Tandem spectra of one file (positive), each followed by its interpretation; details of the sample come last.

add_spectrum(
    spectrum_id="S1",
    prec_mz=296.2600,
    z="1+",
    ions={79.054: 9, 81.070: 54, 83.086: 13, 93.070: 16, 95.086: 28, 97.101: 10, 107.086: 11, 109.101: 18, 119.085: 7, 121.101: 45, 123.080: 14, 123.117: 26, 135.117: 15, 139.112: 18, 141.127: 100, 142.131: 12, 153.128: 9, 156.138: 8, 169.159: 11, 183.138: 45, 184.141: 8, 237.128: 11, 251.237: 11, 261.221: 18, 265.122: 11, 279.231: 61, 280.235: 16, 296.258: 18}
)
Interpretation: Peaks explained: 279.231 C18H31O2+, 141.127 C9H17O+, 121.101 C9H13+, 81.070 C6H9+. Ion formula C18H34NO2+; adduct and structure open. Estimated probability 1.00. Retention 617 s.

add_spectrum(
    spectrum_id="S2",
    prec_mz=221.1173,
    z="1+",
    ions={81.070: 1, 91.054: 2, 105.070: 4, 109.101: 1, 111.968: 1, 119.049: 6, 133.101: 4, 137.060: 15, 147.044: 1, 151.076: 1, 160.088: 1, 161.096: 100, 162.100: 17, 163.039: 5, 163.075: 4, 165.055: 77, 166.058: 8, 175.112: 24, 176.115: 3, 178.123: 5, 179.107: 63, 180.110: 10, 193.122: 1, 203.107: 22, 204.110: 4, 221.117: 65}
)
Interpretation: Ion formula C13H17O3+; adduct and structure open. Estimated probability 1.00. Retention 622 s.

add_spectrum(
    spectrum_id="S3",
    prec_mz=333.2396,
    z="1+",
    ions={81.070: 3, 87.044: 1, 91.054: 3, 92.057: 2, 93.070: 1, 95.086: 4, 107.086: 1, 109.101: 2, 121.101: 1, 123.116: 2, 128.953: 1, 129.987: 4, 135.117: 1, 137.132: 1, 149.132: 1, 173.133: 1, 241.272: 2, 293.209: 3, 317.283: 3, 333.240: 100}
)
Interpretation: Ion formula C19H34NaO3+; adduct and structure open. Another ion of the same compound would help confirm this. Estimated probability 0.97. Retention 644 s.

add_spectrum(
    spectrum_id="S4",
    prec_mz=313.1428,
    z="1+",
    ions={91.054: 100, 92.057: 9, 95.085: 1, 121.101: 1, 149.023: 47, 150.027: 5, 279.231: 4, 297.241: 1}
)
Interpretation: [M+H]+ of C19H20O4: Benzyl butyl phthalate, CCCCOC(=O)c1ccccc1C(=O)OCc1ccccc1, or an isomer much like it. Estimated probability 0.93. Retention 631 s.
Chance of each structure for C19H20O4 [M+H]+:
  0.93 Benzyl butyl phthalate, CCCCOC(=O)c1ccccc1C(=O)OCc1ccccc1
  0.07 other

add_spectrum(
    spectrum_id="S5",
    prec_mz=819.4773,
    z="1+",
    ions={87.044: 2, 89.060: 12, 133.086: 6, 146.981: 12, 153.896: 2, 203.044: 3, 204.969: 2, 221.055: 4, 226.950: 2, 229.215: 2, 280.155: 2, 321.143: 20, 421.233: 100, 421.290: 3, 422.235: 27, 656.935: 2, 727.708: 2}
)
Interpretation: Ion formula C36H78NaO14P2+; adduct and structure open. Class: Organic phosphoric acids and derivatives. Estimated probability 0.99. Retention 626 s.

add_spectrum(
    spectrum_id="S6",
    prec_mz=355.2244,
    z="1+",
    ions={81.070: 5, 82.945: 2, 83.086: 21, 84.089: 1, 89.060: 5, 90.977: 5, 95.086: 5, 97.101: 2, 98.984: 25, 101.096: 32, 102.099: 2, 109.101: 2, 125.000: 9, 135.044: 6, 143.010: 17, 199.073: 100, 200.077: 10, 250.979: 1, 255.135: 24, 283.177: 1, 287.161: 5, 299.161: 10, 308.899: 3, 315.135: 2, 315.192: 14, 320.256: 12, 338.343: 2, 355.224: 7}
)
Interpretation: Likely formula C16H35O6P ([M+H]+, ion C16H36O6P+). Class: Organic phosphoric acids and derivatives. Estimated probability 0.96. Retention 621 s.
Chance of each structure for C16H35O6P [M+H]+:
  0.22 CCCCOCCOP(=O)(OCCCC)OCCOCCCC (in silico)
  0.78 other

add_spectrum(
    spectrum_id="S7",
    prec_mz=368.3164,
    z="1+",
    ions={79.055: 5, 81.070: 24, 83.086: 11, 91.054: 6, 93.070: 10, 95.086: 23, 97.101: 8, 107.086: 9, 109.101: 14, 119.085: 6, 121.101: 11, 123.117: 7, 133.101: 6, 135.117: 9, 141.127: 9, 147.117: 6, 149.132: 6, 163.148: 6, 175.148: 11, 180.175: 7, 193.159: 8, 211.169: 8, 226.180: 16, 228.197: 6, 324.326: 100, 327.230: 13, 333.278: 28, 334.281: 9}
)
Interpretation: Ion formula C22H42NO3+; adduct and structure open. Estimated probability 0.99. Retention 646 s.

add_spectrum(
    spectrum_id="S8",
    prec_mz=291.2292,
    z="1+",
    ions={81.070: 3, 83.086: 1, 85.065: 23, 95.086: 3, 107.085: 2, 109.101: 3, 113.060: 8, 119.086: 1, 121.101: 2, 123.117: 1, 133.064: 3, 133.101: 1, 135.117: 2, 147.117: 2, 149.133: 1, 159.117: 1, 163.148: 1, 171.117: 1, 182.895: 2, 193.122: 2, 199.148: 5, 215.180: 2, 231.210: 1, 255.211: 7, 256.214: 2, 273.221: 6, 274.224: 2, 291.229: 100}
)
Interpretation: Ion formula C17H32NaO2+; adduct and structure open. Another ion of the same compound would help confirm this. Estimated probability 0.95. Retention 646 s.

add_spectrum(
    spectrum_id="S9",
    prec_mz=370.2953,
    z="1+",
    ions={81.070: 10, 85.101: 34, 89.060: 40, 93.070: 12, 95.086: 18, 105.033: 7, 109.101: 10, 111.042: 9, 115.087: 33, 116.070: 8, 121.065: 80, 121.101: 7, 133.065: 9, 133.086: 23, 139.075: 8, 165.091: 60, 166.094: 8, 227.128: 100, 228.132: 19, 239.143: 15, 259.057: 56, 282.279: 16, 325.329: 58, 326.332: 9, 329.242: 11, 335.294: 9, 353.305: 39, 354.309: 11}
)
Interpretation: Fragment formulas: 227.128 C12H19O4+, 165.091 C10H13O2+, 121.065 C8H9O+, 85.101 C6H13+. Likely formula C21H36O4 ([M+NH4]+, ion C21H40NO4+). Estimated probability 0.99. Retention 644 s.

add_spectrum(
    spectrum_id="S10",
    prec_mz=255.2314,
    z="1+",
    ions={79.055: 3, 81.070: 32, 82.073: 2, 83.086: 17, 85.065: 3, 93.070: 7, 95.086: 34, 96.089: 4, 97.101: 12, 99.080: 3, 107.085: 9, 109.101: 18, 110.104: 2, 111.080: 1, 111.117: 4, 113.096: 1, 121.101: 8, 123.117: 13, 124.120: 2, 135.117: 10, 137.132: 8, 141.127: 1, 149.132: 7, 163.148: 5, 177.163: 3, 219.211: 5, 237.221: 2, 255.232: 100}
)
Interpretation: Ion formula C16H31O2+; adduct and structure open. Estimated probability 1.00. Retention 632 s.

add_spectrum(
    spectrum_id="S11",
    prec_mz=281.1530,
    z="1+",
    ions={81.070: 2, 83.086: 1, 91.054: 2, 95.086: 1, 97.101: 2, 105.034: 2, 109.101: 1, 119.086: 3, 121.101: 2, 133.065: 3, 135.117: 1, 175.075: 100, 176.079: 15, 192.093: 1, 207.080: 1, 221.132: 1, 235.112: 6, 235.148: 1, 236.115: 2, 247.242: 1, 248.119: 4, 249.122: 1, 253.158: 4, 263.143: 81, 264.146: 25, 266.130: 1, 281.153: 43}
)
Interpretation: Likely formula C19H20O2 ([M+H]+, ion C19H21O2+). Estimated probability 0.82. Retention 618 s.

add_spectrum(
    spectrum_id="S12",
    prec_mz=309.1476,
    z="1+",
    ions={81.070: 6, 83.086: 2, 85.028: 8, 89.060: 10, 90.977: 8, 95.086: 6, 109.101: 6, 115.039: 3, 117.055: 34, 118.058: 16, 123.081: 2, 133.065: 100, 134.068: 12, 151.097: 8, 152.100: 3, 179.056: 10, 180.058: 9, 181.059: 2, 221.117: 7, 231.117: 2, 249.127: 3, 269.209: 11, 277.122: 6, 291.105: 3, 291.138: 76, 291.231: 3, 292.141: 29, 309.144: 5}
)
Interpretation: Ion formula C20H21O3+; adduct and structure open. Estimated probability 0.92. Retention 619 s.

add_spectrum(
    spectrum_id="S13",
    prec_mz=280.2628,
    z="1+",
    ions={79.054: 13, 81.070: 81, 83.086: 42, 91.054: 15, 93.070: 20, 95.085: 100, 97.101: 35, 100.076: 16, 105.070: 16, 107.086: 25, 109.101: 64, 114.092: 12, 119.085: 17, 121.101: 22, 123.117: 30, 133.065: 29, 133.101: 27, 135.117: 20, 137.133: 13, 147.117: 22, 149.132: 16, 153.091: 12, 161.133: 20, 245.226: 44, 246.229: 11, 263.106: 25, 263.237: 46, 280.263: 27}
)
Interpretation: Fragments: 95.085 C7H11+, 81.070 C6H9+. Ion formula C18H34NO+; adduct and structure open. Estimated probability 0.99. Retention 629 s.

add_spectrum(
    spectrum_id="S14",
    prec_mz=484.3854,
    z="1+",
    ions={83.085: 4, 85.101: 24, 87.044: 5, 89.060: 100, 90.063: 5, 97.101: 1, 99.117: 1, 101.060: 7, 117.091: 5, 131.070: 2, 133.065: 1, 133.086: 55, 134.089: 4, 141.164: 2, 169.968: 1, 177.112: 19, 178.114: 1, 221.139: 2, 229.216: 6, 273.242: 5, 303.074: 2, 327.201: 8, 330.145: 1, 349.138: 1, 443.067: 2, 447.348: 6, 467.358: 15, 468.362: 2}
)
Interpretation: Fragment formulas: 467.358 C24H51O8+, 327.201 C14H31O8+, 177.112 C8H17O4+, 133.086 C6H13O3+, 89.060 C4H9O2+, 85.101 C6H13+. Likely formula C24H50O8 ([M+NH4]+, ion C24H54NO8+). Class: Organooxygen compounds. Estimated probability 0.97. Retention 619 s.
Chance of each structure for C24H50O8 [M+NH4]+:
  0.50 CCCCCCCCCCOCCOCCOCCOCCOCCOCCOCCO
  0.50 other

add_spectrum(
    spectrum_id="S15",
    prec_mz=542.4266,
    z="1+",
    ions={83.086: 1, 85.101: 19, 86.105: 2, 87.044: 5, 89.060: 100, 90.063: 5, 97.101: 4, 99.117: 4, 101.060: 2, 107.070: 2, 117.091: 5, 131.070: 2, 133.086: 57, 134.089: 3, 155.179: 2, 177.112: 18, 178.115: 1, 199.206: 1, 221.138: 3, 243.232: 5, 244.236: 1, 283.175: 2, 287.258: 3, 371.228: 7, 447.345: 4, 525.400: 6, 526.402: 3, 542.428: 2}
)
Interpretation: Level 3: related to the [M+NH4]+ ion of Polidocanol, CCCCCCCCCCCCOCCOCCOCCOCCOCCOCCOCCOCCOCCO, with -C3H6O (-58.0419 Da). 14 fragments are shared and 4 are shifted. Formula C27H56O9, [M+NH4]+. Treat the relationship as a lead only. Retention 635 s.

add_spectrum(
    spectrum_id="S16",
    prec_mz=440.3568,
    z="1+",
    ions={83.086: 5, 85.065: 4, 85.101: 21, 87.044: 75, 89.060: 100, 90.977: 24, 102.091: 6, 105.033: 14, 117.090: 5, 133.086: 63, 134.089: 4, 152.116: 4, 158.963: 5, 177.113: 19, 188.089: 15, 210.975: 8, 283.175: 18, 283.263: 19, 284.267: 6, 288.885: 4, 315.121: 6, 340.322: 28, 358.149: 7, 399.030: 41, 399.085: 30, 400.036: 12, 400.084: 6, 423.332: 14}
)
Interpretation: Ion formula C22H50NO7+; adduct and structure open. Class: Organooxygen compounds. Estimated probability 1.00. Retention 620 s.

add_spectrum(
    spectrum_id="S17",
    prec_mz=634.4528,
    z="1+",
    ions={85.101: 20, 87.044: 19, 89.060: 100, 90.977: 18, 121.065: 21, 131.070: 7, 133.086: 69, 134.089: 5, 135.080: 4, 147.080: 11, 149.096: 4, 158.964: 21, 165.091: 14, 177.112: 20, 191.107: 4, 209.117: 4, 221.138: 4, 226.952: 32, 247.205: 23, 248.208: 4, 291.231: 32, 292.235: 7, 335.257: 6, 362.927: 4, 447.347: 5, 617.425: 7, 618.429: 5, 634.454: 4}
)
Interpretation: Assigned ions: 291.231 C19H31O2+, 133.086 C6H13O3+, 89.060 C4H9O2+. Nonoxynol-9, C33H60O10, [M+NH4]+, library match (level 2). SMILES C(O)COCCOCCOCCOCCOCCOCCOCCOCCOc1ccc(CCCCCCCCC)cc1. Retention 638 s.

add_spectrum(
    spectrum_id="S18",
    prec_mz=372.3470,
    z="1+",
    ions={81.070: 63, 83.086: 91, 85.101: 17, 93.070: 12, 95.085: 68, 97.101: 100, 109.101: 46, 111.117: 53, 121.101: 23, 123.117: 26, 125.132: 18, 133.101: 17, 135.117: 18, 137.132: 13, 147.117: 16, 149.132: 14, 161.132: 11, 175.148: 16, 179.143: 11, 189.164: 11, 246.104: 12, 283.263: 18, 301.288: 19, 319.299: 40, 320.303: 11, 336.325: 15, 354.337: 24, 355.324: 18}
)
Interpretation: Ion formula C22H46NO3+; adduct and structure open. Estimated probability 1.00. Retention 630 s.

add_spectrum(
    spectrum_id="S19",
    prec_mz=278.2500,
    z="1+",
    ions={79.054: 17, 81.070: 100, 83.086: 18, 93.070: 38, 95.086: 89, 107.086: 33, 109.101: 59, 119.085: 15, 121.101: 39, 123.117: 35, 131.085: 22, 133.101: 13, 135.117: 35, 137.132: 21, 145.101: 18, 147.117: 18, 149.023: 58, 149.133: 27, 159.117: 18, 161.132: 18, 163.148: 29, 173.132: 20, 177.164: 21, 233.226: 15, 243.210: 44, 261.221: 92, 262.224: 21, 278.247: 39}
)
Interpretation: Ion formula C18H32NO+; adduct and structure open. Estimated probability 0.94. Retention 647 s.

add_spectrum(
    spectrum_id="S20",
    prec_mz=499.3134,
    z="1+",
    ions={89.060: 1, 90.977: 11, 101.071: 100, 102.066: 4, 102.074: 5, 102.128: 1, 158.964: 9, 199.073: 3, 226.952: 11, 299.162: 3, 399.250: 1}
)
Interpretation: Unassigned. Retention 626 s.

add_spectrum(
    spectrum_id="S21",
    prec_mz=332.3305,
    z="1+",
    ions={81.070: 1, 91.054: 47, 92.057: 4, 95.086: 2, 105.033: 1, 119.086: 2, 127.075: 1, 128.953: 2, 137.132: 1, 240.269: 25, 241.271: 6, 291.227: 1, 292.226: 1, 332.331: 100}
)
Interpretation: [M]+ of C23H42N: Benzyl-dimethyl-tetradecylammonium, CCCCCCCCCCCCCC[N+](C)(C)Cc1ccccc1, or an isomer much like it. Estimated probability 0.94. Retention 633 s.
Chance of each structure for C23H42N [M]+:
  0.94 Benzyl-dimethyl-tetradecylammonium, CCCCCCCCCCCCCC[N+](C)(C)Cc1ccccc1
  0.06 other

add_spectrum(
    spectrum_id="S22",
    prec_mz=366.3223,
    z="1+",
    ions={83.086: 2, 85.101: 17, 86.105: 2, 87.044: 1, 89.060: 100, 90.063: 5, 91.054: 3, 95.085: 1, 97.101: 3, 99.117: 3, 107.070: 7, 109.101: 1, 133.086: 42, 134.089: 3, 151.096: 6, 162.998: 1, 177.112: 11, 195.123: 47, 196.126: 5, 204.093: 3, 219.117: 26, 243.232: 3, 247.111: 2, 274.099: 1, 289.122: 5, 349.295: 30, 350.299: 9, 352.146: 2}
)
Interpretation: Peaks explained: 349.295 C19H41O5+, 195.123 C8H19O5+, 107.070 C4H11O3+, 85.101 C6H13+. Likely formula C19H40O5 ([M+NH4]+, ion C19H44NO5+). Estimated probability 0.97. Retention 639 s.
Chance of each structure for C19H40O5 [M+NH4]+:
  0.49 2-[2-[2-(2-undecoxyethoxy)ethoxy]ethoxy]ethanol, CCCCCCCCCCCOCCOCCOCCOCCO
  0.51 other

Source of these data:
MS platform: Q Exactive
Study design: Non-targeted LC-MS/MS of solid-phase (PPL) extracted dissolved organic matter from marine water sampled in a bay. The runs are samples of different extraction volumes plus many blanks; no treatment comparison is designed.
Run type: blank
Method: positive mode
Project: Marine DOM Hawaii K-Bay Survey
